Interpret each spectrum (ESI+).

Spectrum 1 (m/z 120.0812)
53.040	5	C4H5+
91.055	10	C7H7+
93.071	17	C7H9+
95.050	4
103.055	88	C8H7+
105.045	2
118.065	2
120.081	100	precursor
Annotation?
Ion formula C8H10N+; adduct and structure open. CE 27.5.

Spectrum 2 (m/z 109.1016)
53.040	15	C4H5+
55.055	10	C4H7+
65.039	5	C5H5+
67.055	100	C5H7+
69.071	6	C5H9+
79.055	13	C6H7+
81.034	24
81.071	35	C6H9+
91.055	3
94.042	2
107.086	3
109.102	41	precursor
Which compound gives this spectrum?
Ion formula C8H13+; adduct and structure open. CE 27.5.

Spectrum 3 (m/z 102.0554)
56.050	14	C3H6N+
56.966	6
59.050	6	C3H7O+
60.045	100	C2H6NO+
70.030	30	C3H4NO+
74.024	22	C2H4NO2+
74.061	9	C3H8NO+
84.045	9	C4H6NO+
84.081	9
85.029	9	C4H5O2+
88.040	35	C3H6NO2+
102.055	21	precursor
Best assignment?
Ion formula C4H8NO2+; adduct and structure open. CE 27.5.

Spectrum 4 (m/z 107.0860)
53.039	5	C4H5+
65.039	14	C5H5+
67.055	3
79.055	24	C6H7+
91.055	100	C7H7+
92.063	3
95.050	5
105.045	2
105.070	28
107.086	26	precursor
What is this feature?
Ion formula C8H11+; adduct and structure open. CE 27.5.
Possible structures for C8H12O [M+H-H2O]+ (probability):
  2,5-dimethylcyclohexa-2,4-dien-1-ol, CC1=CC=C(C)C(O)C1, p=0.07
  1,5-dimethylcyclohexa-2,4-dien-1-ol, CC1=CC=CC(C)(O)C1, p=0.06
  1,4-dimethylcyclohexa-2,4-dien-1-ol, CC1=CCC(C)(O)C=C1, p=0.05
  not listed, p=0.82

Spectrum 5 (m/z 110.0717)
55.055	1	C4H7+
56.050	2	C3H6N+
65.039	1
66.034	1	C4H4N+
67.030	1	C3H3N2+
67.042	2
68.050	14	C4H6N+
69.046	21	C3H5N2+
70.066	2	C4H8N+
80.050	1
82.066	6
83.050	1
83.061	6	C4H7N2+
87.005	1
93.046	5	C5H5N2+
95.037	1
110.072	100	precursor
Annotation?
Ion formula C5H8N3+; adduct and structure open. CE 27.5.

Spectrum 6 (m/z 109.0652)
53.040	42	C4H5+
55.019	11	C3H3O+
55.055	12	C4H7+
65.039	17	C5H5+
66.047	3
67.055	100	C5H7+
69.071	5
79.055	77	C6H7+
81.034	65	C5H5O+
81.071	86	C6H9+
82.066	5
87.005	4
91.055	63	C7H7+
94.042	22	C6H6O+•
95.050	2
107.050	6
107.086	4
109.065	75	precursor
Identity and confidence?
C7H9O+; most likely C7H8O as [M+H]+. No structure assigned. CE 27.5.

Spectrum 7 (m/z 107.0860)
53.039	11	C4H5+
65.039	15	C5H5+
67.055	6	C5H7+
77.039	3
79.055	83	C6H7+
91.055	100	C7H7+
92.063	4
95.050	13
105.045	7
105.070	25
107.086	24	precursor
Annotation?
Ion formula C8H11+; adduct and structure open. CE 27.5.
Possible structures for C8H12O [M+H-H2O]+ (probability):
  2,5-dimethylcyclohexa-2,4-dien-1-ol, CC1=CC=C(C)C(O)C1, p=0.07
  1,5-dimethylcyclohexa-2,4-dien-1-ol, CC1=CC=CC(C)(O)C1, p=0.06
  1,4-dimethylcyclohexa-2,4-dien-1-ol, CC1=CCC(C)(O)C=C1, p=0.05
  not listed, p=0.82

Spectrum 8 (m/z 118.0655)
53.040	7	C4H5+
58.066	2
59.931	3
65.039	5	C5H5+
70.066	2
71.050	2
72.082	5
76.934	27
77.039	2
91.055	66	C7H7+
94.944	7
95.050	6
100.076	2
105.045	3
118.065	100	precursor
Identity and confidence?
Ion formula C8H8N+; adduct and structure open. CE 27.5.

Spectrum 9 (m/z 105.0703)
51.024	3	C4H3+
53.040	18	C4H5+
61.085	1
65.039	1
77.039	4	C6H5+
78.034	1
79.055	54	C6H7+
81.034	1
95.050	16
96.045	4
103.055	33
105.070	100	precursor
Best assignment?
Ion formula C8H9+; adduct and structure open. CE 27.5.
Possible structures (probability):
  Styrene, C=Cc1ccccc1 as [M+H]+, p=0.30
  4-Ethylphenol, CCc1ccc(O)cc1 as [M+H-H2O]+, p=0.05
  2-Phenylethanol, OCCc1ccccc1 as [M+H-H2O]+, p=0.04
  not listed, p=0.61

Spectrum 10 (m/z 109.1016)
53.040	8	C4H5+
55.019	3
55.055	11	C4H7+
65.039	7	C5H5+
67.055	100	C5H7+
69.071	6	C5H9+
79.055	28	C6H7+
81.034	12
81.071	48	C6H9+
91.055	8
94.042	2
107.086	4
109.102	38	precursor
What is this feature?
Ion formula C8H13+; adduct and structure open. CE 27.5.

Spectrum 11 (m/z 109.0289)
53.040	29	C4H5+
67.055	5
79.055	2
81.034	100	C5H5O+
81.071	3
109.029	21	precursor
What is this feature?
Ion formula C6H5O2+; adduct and structure open. CE 27.5.
Possible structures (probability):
  1,4-benzoquinone, O=C1C=CC(=O)C=C1 as [M+H]+, p=0.27
  5-Hydroxymethyl-2-furancarboxaldehyde, O=Cc1ccc(CO)o1 as [M+H-H2O]+, p=0.10
  1,2-Benzoquinone, O=C1C=CC=CC1=O as [M+H]+, p=0.06
  not listed, p=0.57

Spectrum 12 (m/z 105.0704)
51.024	2	C4H3+
53.040	16	C4H5+
77.039	5	C6H5+
79.055	54	C6H7+
81.034	2
95.050	14
103.055	40
105.070	100	precursor
What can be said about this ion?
Ion formula C8H9+; adduct and structure open. CE 27.5.

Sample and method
Organism listed for the study: Saraca dives
Instrument: Q Exactive
Project: Reference metabolome of Saraca dives, several tissues, redundant spectra removed
